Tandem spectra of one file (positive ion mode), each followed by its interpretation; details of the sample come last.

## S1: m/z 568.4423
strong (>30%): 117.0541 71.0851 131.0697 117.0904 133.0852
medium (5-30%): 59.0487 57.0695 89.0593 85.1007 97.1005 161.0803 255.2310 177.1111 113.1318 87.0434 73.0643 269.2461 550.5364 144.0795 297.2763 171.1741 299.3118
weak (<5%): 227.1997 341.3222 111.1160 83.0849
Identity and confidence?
C29H62NO9+; most likely C29H58O9 as [M+NH4]+. No structure assigned. Observed at 10.9 min.
Peak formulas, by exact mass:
- 297.2763 = C19H37O2+
- 269.2461 = C17H33O2+
- 255.2310 = C16H31O2+
- 227.1997 = C14H27O2+
- 177.1111 = C8H17O4+
- 171.1741 = C11H23O+
- 161.0803 = C7H13O4+
- 131.0697 = C6H11O3+
- 117.0904 = C6H13O2+
- 117.0541 = C5H9O3+
- 113.1318 = C8H17+
- 111.1160 = C8H15+
- 97.1005 = C7H13+
- 89.0593 = C4H9O2+
- 87.0434 = C4H7O2+
- 85.1007 = C6H13+
- 83.0849 = C6H11+
- 73.0643 = C4H9O+
- 71.0851 = C5H11+
- 59.0487 = C3H7O+
- 57.0695 = C4H9+

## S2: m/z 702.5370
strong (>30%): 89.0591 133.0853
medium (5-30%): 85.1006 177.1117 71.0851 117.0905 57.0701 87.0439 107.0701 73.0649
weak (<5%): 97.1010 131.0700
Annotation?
C35H76NO12+; most likely C35H72O12 as [M+NH4]+. No structure assigned. Class: Organooxygen compounds. Observed at 11.7 min.
Peak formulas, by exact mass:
- 177.1117 = C8H17O4+
- 131.0700 = C6H11O3+
- 117.0905 = C6H13O2+
- 107.0701 = C4H11O3+
- 97.1010 = C7H13+
- 89.0591 = C4H9O2+
- 87.0439 = C4H7O2+
- 85.1006 = C6H13+
- 73.0649 = C4H9O+
- 71.0851 = C5H11+
- 57.0701 = C4H9+
Chance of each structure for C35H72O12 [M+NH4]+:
- CCCCCCCCCCCCCOCCOCCOCCOCCOCCOCCOCCOCCOCCOCCOCCO: 0.30
- CC(C)CCCCCCCCCCOCCOCCOCCOCCOCCOCCOCCOCCOCCOCCOCCO: 0.08
- not listed: 0.62

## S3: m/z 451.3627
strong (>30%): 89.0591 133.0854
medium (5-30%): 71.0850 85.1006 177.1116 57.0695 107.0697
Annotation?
The ion is C24H51O7+. Class: Organooxygen compounds. Observed at 10.2 min.
Peak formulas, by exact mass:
- 107.0697 = C4H11O3+
- 85.1006 = C6H13+
- 71.0850 = C5H11+
- 57.0695 = C4H9+

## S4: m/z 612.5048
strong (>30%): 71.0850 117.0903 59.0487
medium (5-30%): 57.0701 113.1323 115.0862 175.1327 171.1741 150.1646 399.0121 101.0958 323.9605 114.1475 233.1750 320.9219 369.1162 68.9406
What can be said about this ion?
C32H70NO9+; most likely C32H66O9 as [M+NH4]+. No structure assigned. Class: Organooxygen compounds. Observed at 10.9 min.
Peak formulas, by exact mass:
- 175.1327 = C9H19O3+
- 171.1741 = C11H23O+
- 117.0903 = C6H13O2+
- 113.1323 = C8H17+
- 101.0958 = C6H13O+
- 71.0850 = C5H11+
- 59.0487 = C3H7O+
- 57.0701 = C4H9+
Chance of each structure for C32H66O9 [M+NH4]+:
- CCCCCCCCOCC(C)OCC(C)OCC(C)OCC(C)OCC(C)OCC(C)OCC(C)OCC(C)O (in silico): 0.11
- CCCCC(CC)COCC(C)OCC(C)OCC(C)OCC(C)OCC(C)OCC(C)OCC(C)OCC(C)O (in silico): 0.05
- not listed: 0.84

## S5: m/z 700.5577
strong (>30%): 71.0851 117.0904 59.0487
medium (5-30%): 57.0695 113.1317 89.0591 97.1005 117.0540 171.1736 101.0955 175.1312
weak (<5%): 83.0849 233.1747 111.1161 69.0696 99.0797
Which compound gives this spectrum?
C36H78NO11+; most likely C36H74O11 as [M+NH4]+. No structure assigned. Class: Organooxygen compounds. Observed at 10.8 min.
Peak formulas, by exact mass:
- 175.1312 = C9H19O3+
- 171.1736 = C11H23O+
- 117.0904 = C6H13O2+
- 117.0540 = C5H9O3+
- 113.1317 = C8H17+
- 111.1161 = C8H15+
- 101.0955 = C6H13O+
- 99.0797 = C6H11O+
- 97.1005 = C7H13+
- 89.0591 = C4H9O2+
- 83.0849 = C6H11+
- 71.0851 = C5H11+
- 69.0696 = C5H9+
- 59.0487 = C3H7O+
- 57.0695 = C4H9+
Chance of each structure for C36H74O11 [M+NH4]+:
- CCCCCCCCOCC(C)OCC(C)OCC(C)OCC(C)OCC(C)OCC(C)OCC(C)OCC(C)OCCOCCO (in silico): 0.11
- not listed: 0.89

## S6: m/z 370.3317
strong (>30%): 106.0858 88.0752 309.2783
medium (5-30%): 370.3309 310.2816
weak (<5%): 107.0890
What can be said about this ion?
C22H43NO3, [M+H]+: FA 18:1 amide of diethanolamine or an isomer (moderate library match). Double-bond position and branching are not determined. Compound class: N-acyl amide. Observed at 10.2 min.
Peak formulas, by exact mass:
- 370.3309 = C22H44NO3+ precursor
- 309.2783 = C20H37O2+ (C2H7NO lost)
- 106.0858 = C4H12NO2+
- 88.0752 = C4H10NO+

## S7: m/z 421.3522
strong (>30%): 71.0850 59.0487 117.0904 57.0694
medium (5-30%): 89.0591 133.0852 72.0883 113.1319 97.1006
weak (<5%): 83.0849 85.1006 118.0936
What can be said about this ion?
C23H49O6+; most likely C23H48O6 as [M+H]+. No structure assigned. Class: Organooxygen compounds. Observed at 10.4 min.
Peak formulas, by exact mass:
- 117.0904 = C6H13O2+
- 113.1319 = C8H17+
- 97.1006 = C7H13+
- 85.1006 = C6H13+
- 83.0849 = C6H11+
- 71.0850 = C5H11+
- 59.0487 = C3H7O+
- 57.0694 = C4H9+
Chance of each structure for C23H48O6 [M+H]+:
- CCCCCCCCOCC(C)OCC(C)OCC(C)OCC(C)OCC(C)O (in silico): 0.08
- CCCCCCCCOC(C)COC(C)COC(C)COC(C)COC(C)CO: 0.06
- CCCCC(CC)COCC(C)OCC(C)OCC(C)OCC(C)OCC(C)O (in silico): 0.06
- CCCCC(CC)COC(C)COC(C)COC(C)COC(C)COC(C)CO: 0.03
- not listed: 0.77

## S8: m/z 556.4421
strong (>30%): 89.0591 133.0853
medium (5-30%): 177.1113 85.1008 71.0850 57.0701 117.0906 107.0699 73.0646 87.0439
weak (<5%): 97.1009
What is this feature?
C28H62NO9+; most likely C28H58O9 as [M+NH4]+. No structure assigned. Class: Organooxygen compounds. Observed at 10.2 min.
Peak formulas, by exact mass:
- 177.1113 = C8H17O4+
- 117.0906 = C6H13O2+
- 107.0699 = C4H11O3+
- 97.1009 = C7H13+
- 89.0591 = C4H9O2+
- 87.0439 = C4H7O2+
- 85.1008 = C6H13+
- 73.0646 = C4H9O+
- 71.0850 = C5H11+
- 57.0701 = C4H9+
Chance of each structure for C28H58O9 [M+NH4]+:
- Octaethylene glycol monododecyl ether, CCCCCCCCCCCCOCCOCCOCCOCCOCCOCCOCCOCCO: 0.52
- not listed: 0.48

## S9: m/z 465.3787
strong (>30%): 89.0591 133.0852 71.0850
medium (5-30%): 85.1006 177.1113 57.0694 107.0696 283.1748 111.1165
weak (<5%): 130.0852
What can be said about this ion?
C25H53O7+; most likely C25H52O7 as [M+H]+. No structure assigned. Class: Organooxygen compounds. Observed at 10.1 min.
Peak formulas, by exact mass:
- 283.1748 = C12H27O7+
- 111.1165 = C8H15+
- 107.0696 = C4H11O3+
- 85.1006 = C6H13+
- 71.0850 = C5H11+
- 57.0694 = C4H9+
Chance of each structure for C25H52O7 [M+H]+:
- CCCCCCCCCCCCCOCCOCCOCCOCCOCCOCCO: 0.30
- CC(C)CCCCCCCCCCOCCOCCOCCOCCOCCOCCO: 0.12
- not listed: 0.58

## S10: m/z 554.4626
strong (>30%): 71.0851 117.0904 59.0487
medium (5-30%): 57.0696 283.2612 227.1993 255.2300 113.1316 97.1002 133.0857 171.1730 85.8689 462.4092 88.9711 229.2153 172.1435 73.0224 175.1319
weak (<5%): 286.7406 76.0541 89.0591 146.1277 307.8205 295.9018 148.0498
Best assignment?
C29H64NO8+; most likely C29H60O8 as [M+NH4]+. No structure assigned. Class: Organooxygen compounds. Observed at 10.8 min.
Peak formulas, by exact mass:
- 283.2612 = C18H35O2+
- 255.2300 = C16H31O2+
- 229.2153 = C14H29O2+
- 227.1993 = C14H27O2+
- 175.1319 = C9H19O3+
- 171.1730 = C11H23O+
- 117.0904 = C6H13O2+
- 113.1316 = C8H17+
- 97.1002 = C7H13+
- 71.0851 = C5H11+
- 59.0487 = C3H7O+
- 57.0696 = C4H9+
Chance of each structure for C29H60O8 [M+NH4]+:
- CCCCCCCCOCC(C)OCC(C)OCC(C)OCC(C)OCC(C)OCC(C)OCC(C)O (in silico): 0.14
- CCCCC(CC)COCC(C)OCC(C)OCC(C)OCC(C)OCC(C)OCC(C)OCC(C)O (in silico): 0.06
- not listed: 0.80

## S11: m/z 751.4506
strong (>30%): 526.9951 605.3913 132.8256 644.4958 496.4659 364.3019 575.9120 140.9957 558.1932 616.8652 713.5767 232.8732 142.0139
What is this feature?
Unknown. Observed at 10.6 min.

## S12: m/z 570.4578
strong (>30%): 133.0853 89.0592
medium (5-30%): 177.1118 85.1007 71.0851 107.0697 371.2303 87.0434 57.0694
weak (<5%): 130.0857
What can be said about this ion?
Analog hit: Polidocanol | CCCCCCCCCCCCOCCOCCOCCOCCOCCOCCOCCOCCOCCO | [M+NH4]+ | delta -30.0106 | -CH2O. So [M+NH4]+ of C29H60O9. The link is tentative. Observed at 11.4 min.
Peak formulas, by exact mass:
- 177.1118 = C8H17O4+
- 107.0697 = C4H11O3+
- 89.0592 = C4H9O2+
- 87.0434 = C4H7O2+
- 85.1007 = C6H13+
- 71.0851 = C5H11+
- 57.0694 = C4H9+

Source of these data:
Source given for the study: environmental samples
MS platform: LTQ Orbitrap Elite
Study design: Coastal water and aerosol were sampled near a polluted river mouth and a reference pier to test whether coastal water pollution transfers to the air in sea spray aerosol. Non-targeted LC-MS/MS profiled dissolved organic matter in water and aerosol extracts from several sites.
Site: Tijuana River
Method: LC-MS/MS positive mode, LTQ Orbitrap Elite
Latitude and longitude as deposited: 32.55 N, 117.08 W
Setting: river water (Tijuana River)
Material: seawater or river water
Extract: PPL solid-phase extraction
Data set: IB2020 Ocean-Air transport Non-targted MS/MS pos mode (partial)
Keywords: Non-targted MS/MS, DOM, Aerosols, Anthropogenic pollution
